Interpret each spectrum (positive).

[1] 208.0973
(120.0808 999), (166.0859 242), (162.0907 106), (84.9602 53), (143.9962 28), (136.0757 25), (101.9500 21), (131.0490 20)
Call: [M+H]+, C11H13NO3, CC(=O)NC(Cc1ccccc1)C(=O)O, N-acetylphenylalanine [level 2]. Belongs to Organic acids and derivatives > Carboxylic acids and derivatives. It comes off at 57.4 min.

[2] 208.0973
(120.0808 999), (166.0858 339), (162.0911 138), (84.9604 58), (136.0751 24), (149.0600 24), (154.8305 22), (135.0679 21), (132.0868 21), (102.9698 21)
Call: C11H13NO3, seen as [M+H]+. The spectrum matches N-acetylphenylalanine, CC(=O)NC(Cc1ccccc1)C(=O)O (MSI level 2). Compound class: Organic acids and derivatives > Carboxylic acids and derivatives. It comes off at 57.4 min.

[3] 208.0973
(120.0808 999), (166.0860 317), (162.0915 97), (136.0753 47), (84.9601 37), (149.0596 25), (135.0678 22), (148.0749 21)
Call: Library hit: N-acetylphenylalanine; C11H13NO3; [M+H]+; CC(=O)NC(Cc1ccccc1)C(=O)O. (Organic acids and derivatives / Carboxylic acids and derivatives). It comes off at 57.5 min.

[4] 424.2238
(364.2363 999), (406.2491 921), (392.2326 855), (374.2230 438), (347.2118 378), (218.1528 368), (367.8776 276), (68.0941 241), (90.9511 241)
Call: Not annotated. It comes off at 57.5 min.

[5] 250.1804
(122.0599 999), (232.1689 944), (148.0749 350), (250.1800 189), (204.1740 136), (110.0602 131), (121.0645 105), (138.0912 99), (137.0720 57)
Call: Likely formula C15H23NO2 ([M+H]+, ion C15H24NO2+). Estimated probability 0.93. It comes off at 57.6 min.

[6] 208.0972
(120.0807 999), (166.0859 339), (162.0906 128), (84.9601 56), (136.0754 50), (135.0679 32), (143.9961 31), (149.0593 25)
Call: [M+H]+, C11H13NO3, c1ccccc1CC(NC(C)=O)C(=O)O, N-acetylphenylalanine [level 2]. Belongs to Carboxylic acids and derivatives. It comes off at 57.6 min.

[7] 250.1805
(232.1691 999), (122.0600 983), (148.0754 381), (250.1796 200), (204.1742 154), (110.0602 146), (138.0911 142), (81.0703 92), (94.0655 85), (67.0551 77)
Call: Likely formula C15H23NO2 ([M+H]+, ion C15H24NO2+). Estimated probability 0.94. It comes off at 57.6 min.

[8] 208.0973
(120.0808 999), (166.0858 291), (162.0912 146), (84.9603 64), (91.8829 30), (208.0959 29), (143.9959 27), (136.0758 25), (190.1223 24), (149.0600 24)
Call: Neutral formula C11H13NO3 ([M+H]+); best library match N-acetylphenylalanine, SMILES CC(=O)NC(Cc1ccccc1)C(=O)O. (Carboxylic acids and derivatives). It comes off at 57.6 min.

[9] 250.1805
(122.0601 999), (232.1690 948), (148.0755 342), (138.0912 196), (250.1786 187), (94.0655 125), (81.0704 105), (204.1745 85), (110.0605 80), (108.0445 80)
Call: Likely formula C15H23NO2 ([M+H]+, ion C15H24NO2+). Estimated probability 0.94. It comes off at 57.6 min.

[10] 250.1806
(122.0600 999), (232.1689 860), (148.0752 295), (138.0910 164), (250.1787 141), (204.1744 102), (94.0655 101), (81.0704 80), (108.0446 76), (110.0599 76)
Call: Likely formula C15H23NO2 ([M+H]+, ion C15H24NO2+). Estimated probability 0.94. It comes off at 57.7 min.

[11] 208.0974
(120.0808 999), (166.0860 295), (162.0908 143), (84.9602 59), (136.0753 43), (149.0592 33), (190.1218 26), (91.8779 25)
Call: Level 2: N-acetylphenylalanine | C11H13NO3 | [M+H]+ | CC(=O)NC(Cc1ccccc1)C(=O)O. (Carboxylic acids and derivatives). It comes off at 57.7 min.

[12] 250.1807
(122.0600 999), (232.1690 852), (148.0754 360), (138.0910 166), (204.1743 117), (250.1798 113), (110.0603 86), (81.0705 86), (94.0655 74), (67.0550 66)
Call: Likely formula C15H23NO2 ([M+H]+, ion C15H24NO2+). Estimated probability 0.94. It comes off at 57.7 min.

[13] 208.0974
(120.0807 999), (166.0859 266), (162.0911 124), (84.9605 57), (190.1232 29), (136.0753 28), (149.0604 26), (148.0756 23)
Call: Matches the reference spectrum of N-acetylphenylalanine. Formula C11H13NO3, ion [M+H]+, structure CC(=O)NC(Cc1ccccc1)C(=O)O. (Organic acids and derivatives > Carboxylic acids and derivatives). It comes off at 57.7 min.

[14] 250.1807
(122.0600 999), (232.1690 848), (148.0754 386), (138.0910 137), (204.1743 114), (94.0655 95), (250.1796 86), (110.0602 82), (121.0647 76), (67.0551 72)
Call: Likely formula C15H23NO2 ([M+H]+, ion C15H24NO2+). Estimated probability 0.94. It comes off at 57.7 min.

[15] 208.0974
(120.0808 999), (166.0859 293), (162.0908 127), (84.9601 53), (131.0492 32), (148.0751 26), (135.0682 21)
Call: C11H13NO3, seen as [M+H]+. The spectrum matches N-acetylphenylalanine, CC(=O)NC(Cc1ccccc1)C(=O)O (MSI level 2). (Organic acids and derivatives / Carboxylic acids and derivatives). It comes off at 57.7 min.

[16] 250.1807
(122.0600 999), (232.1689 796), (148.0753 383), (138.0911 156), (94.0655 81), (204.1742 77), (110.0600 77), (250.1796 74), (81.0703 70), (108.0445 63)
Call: Likely formula C15H23NO2 ([M+H]+, ion C15H24NO2+). Estimated probability 0.94. It comes off at 57.7 min.

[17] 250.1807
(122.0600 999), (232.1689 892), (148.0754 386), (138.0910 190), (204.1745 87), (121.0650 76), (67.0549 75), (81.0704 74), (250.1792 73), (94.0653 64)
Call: Composition C15H24NO2+; not identified further. Estimated probability 1.00. It comes off at 57.7 min.

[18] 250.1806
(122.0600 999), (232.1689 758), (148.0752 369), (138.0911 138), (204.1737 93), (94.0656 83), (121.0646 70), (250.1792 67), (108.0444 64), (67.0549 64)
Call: Composition C15H24NO2+; not identified further. Estimated probability 1.00. It comes off at 57.8 min.

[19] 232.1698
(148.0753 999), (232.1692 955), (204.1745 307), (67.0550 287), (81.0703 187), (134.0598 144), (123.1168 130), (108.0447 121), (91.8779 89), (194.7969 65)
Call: Composition C15H22NO+; not identified further. Estimated probability 1.00. It comes off at 57.8 min.

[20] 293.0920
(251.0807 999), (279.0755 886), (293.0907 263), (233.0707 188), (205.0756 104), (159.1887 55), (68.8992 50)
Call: Likely formula C17H12N2O3 ([M+H]+, ion C17H13N2O3+). Estimated probability 0.99. It comes off at 57.8 min.
Candidates for C17H12N2O3 [M+H]+, with the chance of each: methyl 1-(furan-3-yl)-9H-pyrido[3,4-b]indole-3-carboxylate, COC(=O)c1cc2c([nH]c3ccccc32)c(-c2ccoc2)n1 0.38; methyl 1-(furan-2-yl)-9H-pyrido[3,4-b]indole-3-carboxylate, COC(=O)c1cc2c([nH]c3ccccc32)c(-c2ccco2)n1 0.21; other 0.41

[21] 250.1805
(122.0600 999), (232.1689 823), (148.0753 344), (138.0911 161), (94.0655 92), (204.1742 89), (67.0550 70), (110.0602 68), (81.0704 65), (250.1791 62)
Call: Composition C15H24NO2+; not identified further. Estimated probability 1.00. It comes off at 57.8 min.

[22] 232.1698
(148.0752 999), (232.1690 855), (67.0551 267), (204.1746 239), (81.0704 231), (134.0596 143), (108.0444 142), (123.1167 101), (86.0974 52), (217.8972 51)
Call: Composition C15H22NO+; not identified further. Estimated probability 1.00. It comes off at 57.8 min.

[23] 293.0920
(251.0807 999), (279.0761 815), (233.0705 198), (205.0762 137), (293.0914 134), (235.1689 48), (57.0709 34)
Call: Likely formula C17H12N2O3 ([M+H]+, ion C17H13N2O3+). Estimated probability 0.99. It comes off at 57.8 min.
Candidates for C17H12N2O3 [M+H]+, with the chance of each: methyl 1-(furan-3-yl)-9H-pyrido[3,4-b]indole-3-carboxylate, COC(=O)c1cc2c([nH]c3ccccc32)c(-c2ccoc2)n1 0.38; methyl 1-(furan-2-yl)-9H-pyrido[3,4-b]indole-3-carboxylate, COC(=O)c1cc2c([nH]c3ccccc32)c(-c2ccco2)n1 0.21; other 0.41

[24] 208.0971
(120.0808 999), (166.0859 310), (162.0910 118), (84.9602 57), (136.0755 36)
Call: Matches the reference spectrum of N-acetylphenylalanine. Formula C11H13NO3, ion [M+H]+, structure CC(=O)NC(Cc1ccccc1)C(=O)O. Belongs to Organic acids and derivatives / Carboxylic acids and derivatives. It comes off at 57.8 min.

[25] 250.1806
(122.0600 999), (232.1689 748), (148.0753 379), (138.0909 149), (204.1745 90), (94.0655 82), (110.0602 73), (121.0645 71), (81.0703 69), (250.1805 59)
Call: Composition C15H24NO2+; not identified further. Estimated probability 1.00. It comes off at 57.8 min.

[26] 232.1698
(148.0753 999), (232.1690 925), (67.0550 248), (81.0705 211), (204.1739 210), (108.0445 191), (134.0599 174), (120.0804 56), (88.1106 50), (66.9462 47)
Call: Composition C15H22NO+; not identified further. Estimated probability 1.00. It comes off at 57.8 min.

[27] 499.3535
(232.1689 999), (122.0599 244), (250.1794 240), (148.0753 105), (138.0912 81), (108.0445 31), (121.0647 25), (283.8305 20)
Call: Composition C30H47N2O4+; not identified further. Estimated probability 0.97. It comes off at 57.8 min.

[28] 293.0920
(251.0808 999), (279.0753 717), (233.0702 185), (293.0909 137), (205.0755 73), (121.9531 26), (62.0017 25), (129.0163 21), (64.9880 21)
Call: Likely formula C17H12N2O3 ([M+H]+, ion C17H13N2O3+). Estimated probability 0.99. It comes off at 57.8 min.
Candidates for C17H12N2O3 [M+H]+, with the chance of each: methyl 1-(furan-3-yl)-9H-pyrido[3,4-b]indole-3-carboxylate, COC(=O)c1cc2c([nH]c3ccccc32)c(-c2ccoc2)n1 0.38; methyl 1-(furan-2-yl)-9H-pyrido[3,4-b]indole-3-carboxylate, COC(=O)c1cc2c([nH]c3ccccc32)c(-c2ccco2)n1 0.21; other 0.41

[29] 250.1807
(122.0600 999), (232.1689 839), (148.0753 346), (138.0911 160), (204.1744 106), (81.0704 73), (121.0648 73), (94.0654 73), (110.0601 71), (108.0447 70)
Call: Composition C15H24NO2+; not identified further. Estimated probability 1.00. It comes off at 57.8 min.

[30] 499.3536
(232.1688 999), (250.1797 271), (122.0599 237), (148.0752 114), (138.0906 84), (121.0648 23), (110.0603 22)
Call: Composition C30H47N2O4+; not identified further. Estimated probability 0.97. It comes off at 57.8 min.

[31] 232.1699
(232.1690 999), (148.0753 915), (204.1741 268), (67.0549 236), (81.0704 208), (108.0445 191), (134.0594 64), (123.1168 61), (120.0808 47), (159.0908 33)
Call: Composition C15H22NO+; not identified further. Estimated probability 1.00. It comes off at 57.8 min.

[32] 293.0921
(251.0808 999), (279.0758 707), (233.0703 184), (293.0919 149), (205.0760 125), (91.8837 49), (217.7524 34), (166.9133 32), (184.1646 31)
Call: Likely formula C17H12N2O3 ([M+H]+, ion C17H13N2O3+). Estimated probability 0.99. It comes off at 57.8 min.
Candidates for C17H12N2O3 [M+H]+, with the chance of each: methyl 1-(furan-3-yl)-9H-pyrido[3,4-b]indole-3-carboxylate, COC(=O)c1cc2c([nH]c3ccccc32)c(-c2ccoc2)n1 0.38; methyl 1-(furan-2-yl)-9H-pyrido[3,4-b]indole-3-carboxylate, COC(=O)c1cc2c([nH]c3ccccc32)c(-c2ccco2)n1 0.21; other 0.41

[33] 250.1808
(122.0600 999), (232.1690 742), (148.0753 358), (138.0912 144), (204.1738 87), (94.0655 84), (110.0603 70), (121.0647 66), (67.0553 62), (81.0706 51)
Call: Composition C15H24NO2+; not identified further. Estimated probability 1.00. It comes off at 57.9 min.

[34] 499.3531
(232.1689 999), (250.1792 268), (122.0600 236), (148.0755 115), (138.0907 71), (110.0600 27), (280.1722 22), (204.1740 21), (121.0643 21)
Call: Composition C30H47N2O4+; not identified further. Estimated probability 0.97. It comes off at 57.9 min.

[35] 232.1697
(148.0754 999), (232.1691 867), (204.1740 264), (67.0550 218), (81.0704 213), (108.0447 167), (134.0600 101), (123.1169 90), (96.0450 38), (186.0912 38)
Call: Composition C15H22NO+; not identified further. Estimated probability 1.00. It comes off at 57.9 min.

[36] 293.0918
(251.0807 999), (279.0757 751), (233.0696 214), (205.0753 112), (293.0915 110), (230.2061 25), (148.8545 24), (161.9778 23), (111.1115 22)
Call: Likely formula C17H12N2O3 ([M+H]+, ion C17H13N2O3+). Estimated probability 0.99. It comes off at 57.9 min.
Candidates for C17H12N2O3 [M+H]+, with the chance of each: methyl 1-(furan-3-yl)-9H-pyrido[3,4-b]indole-3-carboxylate, COC(=O)c1cc2c([nH]c3ccccc32)c(-c2ccoc2)n1 0.38; methyl 1-(furan-2-yl)-9H-pyrido[3,4-b]indole-3-carboxylate, COC(=O)c1cc2c([nH]c3ccccc32)c(-c2ccco2)n1 0.21; other 0.41

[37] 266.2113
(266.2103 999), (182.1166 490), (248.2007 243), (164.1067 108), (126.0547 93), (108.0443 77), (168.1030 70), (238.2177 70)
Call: Likely formula C16H27NO2 ([M+H]+, ion C16H28NO2+). Estimated probability 0.72. It comes off at 57.9 min.
Candidates for C16H27NO2 [M+H]+, with the chance of each: (5-decoxy-2-pyridinyl)methanol, CCCCCCCCCCOc1ccc(CO)nc1 0.08; CCCCCCN=C(C)C1=C(O)CC(C)(C)CC1=O 0.04; (3-decoxy-2-pyridinyl)methanol, CCCCCCCCCCOc1cccnc1CO 0.04; other 0.84

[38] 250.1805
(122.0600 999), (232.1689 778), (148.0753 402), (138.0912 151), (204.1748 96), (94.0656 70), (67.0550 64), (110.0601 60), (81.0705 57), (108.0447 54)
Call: Composition C15H24NO2+; not identified further. Estimated probability 1.00. It comes off at 57.9 min.

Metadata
Source: Streptomyces coelicolor
Acquired on: Diones UltiMate 3000
Preparation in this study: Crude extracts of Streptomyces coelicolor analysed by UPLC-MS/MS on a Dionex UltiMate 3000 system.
Dataset: Streptomyces data August 2019
Accession: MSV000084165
